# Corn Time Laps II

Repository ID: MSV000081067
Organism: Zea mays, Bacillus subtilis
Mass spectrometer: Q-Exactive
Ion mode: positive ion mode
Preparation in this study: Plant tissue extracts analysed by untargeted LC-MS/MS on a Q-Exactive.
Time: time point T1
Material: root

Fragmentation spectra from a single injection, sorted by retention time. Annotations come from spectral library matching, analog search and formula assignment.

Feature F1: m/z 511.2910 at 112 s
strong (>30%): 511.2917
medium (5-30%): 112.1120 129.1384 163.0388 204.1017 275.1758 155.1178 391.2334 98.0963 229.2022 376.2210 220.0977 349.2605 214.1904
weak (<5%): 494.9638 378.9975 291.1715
Peaks explained: 129.1384 C7H17N2+, 112.1120 C7H14N+. Ion C28H39N4O5+, likely [M+H]+ of C28H38N4O5; structure open.
Ranked candidates for C28H38N4O5 [M+H]+: NCCCNCCCCNCCCN(C(=O)C=Cc1ccc(O)cc1)C(=O)C=Cc1ccc(O)c(O)c1, p=0.24 | O=C1CC(c2ccc(O)cc2)NCCCNCCCCN(C(=O)C=Cc2ccc(O)c(O)c2)CCCN1 (in silico), p=0.06 | none of these, p=0.70

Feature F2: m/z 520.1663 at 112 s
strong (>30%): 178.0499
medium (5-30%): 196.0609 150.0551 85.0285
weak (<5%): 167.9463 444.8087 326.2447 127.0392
Main product ions: 196.0609 C9H10NO4+, 178.0499 C9H8NO3+, 150.0551 C8H8NO2+. Ion formula C21H30NO14+; adduct and structure open.

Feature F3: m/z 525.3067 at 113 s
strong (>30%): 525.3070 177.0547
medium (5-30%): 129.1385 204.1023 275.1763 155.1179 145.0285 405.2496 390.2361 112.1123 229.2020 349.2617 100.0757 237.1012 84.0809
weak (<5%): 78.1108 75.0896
Fragments: 177.0547 C10H9O3+, 129.1385 C7H17N2+. Ion C29H41N4O5+, likely [M+H]+ of C29H40N4O5; structure open.
Ranked candidates for C29H40N4O5 [M+H]+: COc1cc(C=CC(=O)N(CCCNCCCCNCCCN)C(=O)C=Cc2ccc(O)cc2)ccc1O, p=0.16 | COc1cc(C=CC(=O)N2CCCCNCCCNC(c3ccc(O)cc3)CC(=O)NCCC2)ccc1O (in silico), p=0.09 | none of these, p=0.75

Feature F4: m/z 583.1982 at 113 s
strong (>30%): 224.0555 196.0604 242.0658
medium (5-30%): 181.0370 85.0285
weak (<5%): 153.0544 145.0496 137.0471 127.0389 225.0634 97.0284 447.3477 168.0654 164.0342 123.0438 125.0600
Peaks explained: 242.0658 C10H12NO6+, 224.0555 C10H10NO5+, 196.0604 C9H10NO4+. Ion C22H35N2O16+, likely [M+NH4]+ of C22H31NO16; structure open.

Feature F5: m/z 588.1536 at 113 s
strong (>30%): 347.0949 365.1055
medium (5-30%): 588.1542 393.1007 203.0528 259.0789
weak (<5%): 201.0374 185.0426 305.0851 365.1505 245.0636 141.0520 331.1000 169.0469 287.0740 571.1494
Assigned ions: 393.1007 C13H22NaO12+, 365.1055 C12H22NaO11+, 347.0949 C12H20NaO10+, 259.0789 C9H16NaO7+, 203.0528 C6H12NaO6+. Ion C22H31NNaO16+, likely [M+Na]+ of C22H31NO16; structure open.

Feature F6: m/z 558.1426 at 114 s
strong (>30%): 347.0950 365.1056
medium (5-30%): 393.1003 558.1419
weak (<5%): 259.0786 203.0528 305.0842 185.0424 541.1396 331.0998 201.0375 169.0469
Fragment formulas: 365.1056 C12H22NaO11+, 347.0950 C12H20NaO10+. Ion C21H29NNaO15+, likely [M+Na]+ of C21H29NO15; structure open.
Ranked candidates for C21H29NO15 [M+Na]+: COc1ccc2c(c1)OC(OC1OC(COC3OC(CO)C(O)C(O)C3O)C(O)C(O)C1O)C(=O)N2O (in silico), p=0.07 | COc1ccc2c(c1)OC(OC1OC(CO)C(OC3OC(CO)C(O)C(O)C3O)C(O)C1O)C(=O)N2O (in silico), p=0.05 | none of these, p=0.88

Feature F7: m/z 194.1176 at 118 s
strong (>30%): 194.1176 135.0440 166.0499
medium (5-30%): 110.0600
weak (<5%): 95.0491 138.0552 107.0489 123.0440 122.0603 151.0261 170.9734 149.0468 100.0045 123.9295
Fragment formulas: 135.0440 C8H7O2+, 110.0600 C6H8NO+. Ion formula C11H16NO2+; adduct and structure open.

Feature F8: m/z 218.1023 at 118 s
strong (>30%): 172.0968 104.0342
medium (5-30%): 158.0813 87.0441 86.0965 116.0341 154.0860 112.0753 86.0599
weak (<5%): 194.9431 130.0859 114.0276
Fragments: 172.0968 C8H14NO3+, 104.0342 C3H6NO3+. Ion C9H16NO5+, likely [M+H]+ of C9H15NO5; structure open. Class: Carboxylic acids and derivatives.
Ranked candidates for C9H15NO5 [M+H]+: 2-[(2-carboxyacetyl)amino]-3-methylpentanoic acid, CCC(C)C(NC(=O)CC(=O)O)C(=O)O (in silico), p=0.12 | 2-[(2-carboxyacetyl)amino]-4-methylpentanoic acid, CC(C)CC(NC(=O)CC(=O)O)C(=O)O (in silico), p=0.03 | none of these, p=0.85

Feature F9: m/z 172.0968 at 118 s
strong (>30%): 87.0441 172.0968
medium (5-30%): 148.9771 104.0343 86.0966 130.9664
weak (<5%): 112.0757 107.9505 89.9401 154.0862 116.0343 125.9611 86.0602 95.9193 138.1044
Fragment formulas: 104.0343 C3H6NO3+, 87.0441 C4H7O2+, 86.0966 C5H12N+. Ion formula C8H14NO3+; adduct and structure open. Possibly formed in the source.

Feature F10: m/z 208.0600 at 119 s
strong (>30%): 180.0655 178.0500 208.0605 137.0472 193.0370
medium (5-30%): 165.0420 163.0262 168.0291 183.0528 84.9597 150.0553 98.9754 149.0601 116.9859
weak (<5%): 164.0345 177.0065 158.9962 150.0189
Main product ions: 180.0655 C9H10NO3+, 178.0500 C9H8NO3+. Ion formula C10H10NO4+; adduct and structure open.

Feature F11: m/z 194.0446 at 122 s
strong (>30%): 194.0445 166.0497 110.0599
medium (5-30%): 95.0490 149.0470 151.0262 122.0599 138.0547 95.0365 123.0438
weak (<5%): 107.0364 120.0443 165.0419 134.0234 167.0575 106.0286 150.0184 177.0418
Assigned ions: 166.0497 C8H8NO3+, 122.0599 C7H8NO+, 110.0599 C6H8NO+, 95.0490 C6H7O+. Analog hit: Coixol | COc1ccc2[nH]c(=O)oc2c1 | [M+H]+ | delta +27.9949 | +CO. That gives C9H7NO4 ([M+H]+). The scaffold is a hypothesis.

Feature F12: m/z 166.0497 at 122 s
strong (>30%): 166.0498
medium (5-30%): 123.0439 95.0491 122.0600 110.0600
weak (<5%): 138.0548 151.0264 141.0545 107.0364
Assigned ions: 123.0439 C7H7O2+, 95.0491 C6H7O+. [M+H]+ of C8H7NO3. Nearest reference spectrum Coixol, COc1ccc2[nH]c(=O)oc2c1; the fit is partial, so an isomer is as likely. Belongs to Organoheterocyclic compounds / Benzoxazoles. May be an in-source fragment of F11.

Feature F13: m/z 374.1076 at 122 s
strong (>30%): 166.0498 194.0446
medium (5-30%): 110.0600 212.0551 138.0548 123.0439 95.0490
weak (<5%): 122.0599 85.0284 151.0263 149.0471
Losses: C6H10O5 (an anhydrohexose) to 212.0551, C6H12O6 (a hexose) to 194.0446. Tentative: DIMBOA + O-Hex (C15H19NO10, [M+H]+), COc1ccc2c(c1)OC(OC1OC(CO)C(O)C(O)C1O)C(=O)N2O, or a close isomer.

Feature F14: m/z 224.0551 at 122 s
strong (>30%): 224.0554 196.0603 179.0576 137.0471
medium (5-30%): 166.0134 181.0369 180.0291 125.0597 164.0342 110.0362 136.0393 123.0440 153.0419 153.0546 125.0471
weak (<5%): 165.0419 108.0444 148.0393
Fragments: 196.0603 C9H10NO4+, 180.0291 C8H6NO4+, 166.0134 C7H4NO4+, 164.0342 C8H6NO3+, 136.0393 C7H6NO2+, 125.0597 C7H9O2+. Ion formula C10H10NO5+; adduct and structure open.

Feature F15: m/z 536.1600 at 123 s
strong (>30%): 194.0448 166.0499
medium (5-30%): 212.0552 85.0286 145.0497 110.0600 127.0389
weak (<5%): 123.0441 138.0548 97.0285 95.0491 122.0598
Main product ions: 212.0552 C9H10NO5+, 194.0448 C9H8NO4+, 166.0499 C8H8NO3+, 85.0286 C4H5O2+. Ion formula C21H30NO15+; adduct and structure open. Class: Benzoxazines.

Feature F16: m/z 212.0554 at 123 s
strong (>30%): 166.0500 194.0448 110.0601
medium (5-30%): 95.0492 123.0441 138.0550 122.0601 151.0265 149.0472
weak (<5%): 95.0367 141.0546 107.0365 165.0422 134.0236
Assigned ions: 194.0448 C9H8NO4+, 166.0500 C8H8NO3+, 138.0550 C7H8NO2+, 123.0441 C7H7O2+, 110.0601 C6H8NO+, 95.0492 C6H7O+. Ion formula C9H10NO5+; adduct and structure open. Class: Benzoxazines.

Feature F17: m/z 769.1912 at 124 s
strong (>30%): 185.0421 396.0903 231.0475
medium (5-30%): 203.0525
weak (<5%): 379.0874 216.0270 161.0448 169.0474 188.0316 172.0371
Fragment formulas: 396.0903 C15H19NNaO10+, 231.0475 C7H12NaO7+, 185.0421 C6H10NaO5+. Ion formula C30H38N2NaO20+; adduct and structure open.

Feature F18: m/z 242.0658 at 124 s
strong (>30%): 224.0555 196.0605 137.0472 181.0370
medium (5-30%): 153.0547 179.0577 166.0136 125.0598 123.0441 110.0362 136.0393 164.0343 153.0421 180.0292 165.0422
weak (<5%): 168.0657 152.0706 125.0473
Fragment formulas: 224.0555 C10H10NO5+, 196.0605 C9H10NO4+, 166.0136 C7H4NO4+, 153.0547 C8H9O3+. Ion formula C10H12NO6+; adduct and structure open.

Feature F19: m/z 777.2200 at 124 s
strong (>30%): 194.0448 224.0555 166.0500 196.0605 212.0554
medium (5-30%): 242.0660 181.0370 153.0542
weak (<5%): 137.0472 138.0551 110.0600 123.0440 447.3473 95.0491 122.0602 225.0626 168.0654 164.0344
Not annotated.

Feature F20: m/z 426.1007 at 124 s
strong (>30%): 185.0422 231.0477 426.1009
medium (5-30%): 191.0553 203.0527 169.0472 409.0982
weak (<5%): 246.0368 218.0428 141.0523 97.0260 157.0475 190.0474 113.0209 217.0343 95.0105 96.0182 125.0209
Assigned ions: 231.0477 C7H12NaO7+, 191.0553 C7H11O6+, 185.0422 C6H10NaO5+. Ion C16H21NNaO11+, likely [M+Na]+ of C16H21NO11; structure open. Class: Organooxygen compounds.
Ranked candidates for C16H21NO11 [M+Na]+: COc1ccc2c(c1OC)OC(OC1OC(CO)C(O)C(O)C1O)C(=O)N2O, p=0.46 | COc1ccc2c(c1)OC(O)(C1(O)C(O)OC(CO)C(O)C1O)C(=O)N2OC, p=0.05 | COc1cc2c(cc1OC)N(O)C(=O)C(OC1OC(CO)C(O)C(O)C1O)O2 (in silico), p=0.04 | COc1c(CO)ccc2c1OC(OC1OC(CO)C(O)C(O)C1O)C(=O)N2O, p=0.04 | none of these, p=0.41

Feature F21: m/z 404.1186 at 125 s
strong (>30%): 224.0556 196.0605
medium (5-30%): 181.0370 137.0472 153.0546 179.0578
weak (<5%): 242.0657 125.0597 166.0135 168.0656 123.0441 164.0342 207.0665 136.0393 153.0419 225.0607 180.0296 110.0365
Main product ions: 242.0657 C10H12NO6+, 224.0556 C10H10NO5+, 196.0605 C9H10NO4+, 153.0546 C8H9O3+. Ion formula C16H22NO11+; adduct and structure open. Class: Organooxygen compounds.

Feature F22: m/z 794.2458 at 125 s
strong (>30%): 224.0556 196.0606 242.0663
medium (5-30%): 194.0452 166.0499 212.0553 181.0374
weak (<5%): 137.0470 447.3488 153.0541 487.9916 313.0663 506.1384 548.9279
No annotation.

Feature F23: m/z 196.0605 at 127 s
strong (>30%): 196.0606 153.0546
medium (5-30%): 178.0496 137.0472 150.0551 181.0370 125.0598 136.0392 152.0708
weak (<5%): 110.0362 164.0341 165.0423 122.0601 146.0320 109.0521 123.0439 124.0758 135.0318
Peaks explained: 178.0496 C9H8NO3+, 153.0546 C8H9O3+. Ion formula C9H10NO4+; adduct and structure open.

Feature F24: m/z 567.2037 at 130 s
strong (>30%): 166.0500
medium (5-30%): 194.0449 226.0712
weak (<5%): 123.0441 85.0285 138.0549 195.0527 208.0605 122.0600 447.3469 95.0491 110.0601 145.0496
Fragment formulas: 226.0712 C10H12NO5+, 194.0449 C9H8NO4+, 166.0500 C8H8NO3+. Ion C22H35N2O15+, likely [M+NH4]+ of C22H31NO15; structure open. Class: Benzoxazines.
Ranked candidates for C22H31NO15 [M+NH4]+: COc1ccc2c(c1)OC(OC1OC(CO)C(O)C(OC3OC(CO)C(O)C(O)C3O)C1O)C(=O)N2OC (in silico), p=0.07 | COc1ccc2c(c1)OC(OC1OC(COC3OC(CO)C(O)C(O)C3O)C(O)C(O)C1O)C(=O)N2OC (in silico), p=0.05 | COc1ccc2c(c1)OC(OC1OC(CO)C(OC3OC(CO)C(O)C(O)C3O)C(O)C1O)C(=O)N2OC (in silico), p=0.04 | none of these, p=0.84

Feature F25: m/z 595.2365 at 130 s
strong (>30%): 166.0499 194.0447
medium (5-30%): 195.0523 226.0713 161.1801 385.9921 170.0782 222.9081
Unassigned.

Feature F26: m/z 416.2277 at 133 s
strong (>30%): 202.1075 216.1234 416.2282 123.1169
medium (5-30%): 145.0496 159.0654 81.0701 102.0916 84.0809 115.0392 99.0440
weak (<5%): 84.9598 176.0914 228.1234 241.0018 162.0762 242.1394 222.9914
Assigned ions: 216.1234 C10H18NO4+, 202.1075 C9H16NO4+, 159.0654 C7H11O4+, 145.0496 C6H9O4+, 123.1169 C9H15+, 81.0701 C6H9+. Ion C20H34NO8+, likely [M+H]+ of C20H33NO8; structure open.

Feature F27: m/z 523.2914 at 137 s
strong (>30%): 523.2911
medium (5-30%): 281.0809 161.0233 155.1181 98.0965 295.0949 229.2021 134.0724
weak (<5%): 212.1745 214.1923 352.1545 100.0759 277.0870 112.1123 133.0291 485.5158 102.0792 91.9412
Fragment formulas: 352.1545 C21H22NO4+, 229.2021 C11H25N4O+, 214.1923 C11H24N3O+, 161.0233 C9H5O3+, 155.1181 C8H15N2O+, 98.0965 C6H12N+. Ion C29H39N4O5+, likely [M+H]+ of C29H38N4O5; structure open.
Ranked candidates for C29H38N4O5 [M+H]+: Ephedradine B, COc1cc(C2Oc3ccc4cc3C2C(=O)N2CCCCNCCCNC4CC(O)=NCCC2)ccc1O, p=0.11 | COc1cc2cc3c1OC(c1ccc(O)cc1)C3C(=O)N1CCCCNCCCNC2CC(=O)NCCC1, p=0.06 | COc1ccc(C2Oc3c(O)cc4cc3C2C(=O)N2CCCCNCCCNC4CC(=O)NCCC2)cc1 (in silico), p=0.05 | none of these, p=0.78

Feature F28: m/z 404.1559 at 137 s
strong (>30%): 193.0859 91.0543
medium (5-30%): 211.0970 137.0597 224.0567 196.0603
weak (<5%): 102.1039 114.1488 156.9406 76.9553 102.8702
Assigned ions: 193.0859 C11H13O3+, 91.0543 C7H7+. Ion C17H26NO10+, likely [M+NH4]+ of C17H22O10; structure open.
Ranked candidates for C17H22O10 [M+NH4]+: O=C(Cc1ccccc1)OCC(CO)OC1OC(C(=O)O)C(O)C(O)C1O (in silico), p=0.07 | O=C(Cc1ccccc1)OCC(O)COC1OC(C(=O)O)C(O)C(O)C1O (in silico), p=0.04 | none of these, p=0.89

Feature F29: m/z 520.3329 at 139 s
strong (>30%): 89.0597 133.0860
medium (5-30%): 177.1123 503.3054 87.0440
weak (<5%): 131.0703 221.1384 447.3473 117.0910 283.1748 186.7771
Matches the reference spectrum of undecaethylene glycol. Formula C22H46O12, ion [M+NH4]+, structure OCCOCCOCCOCCOCCOCCOCCOCCOCCOCCOCCO.
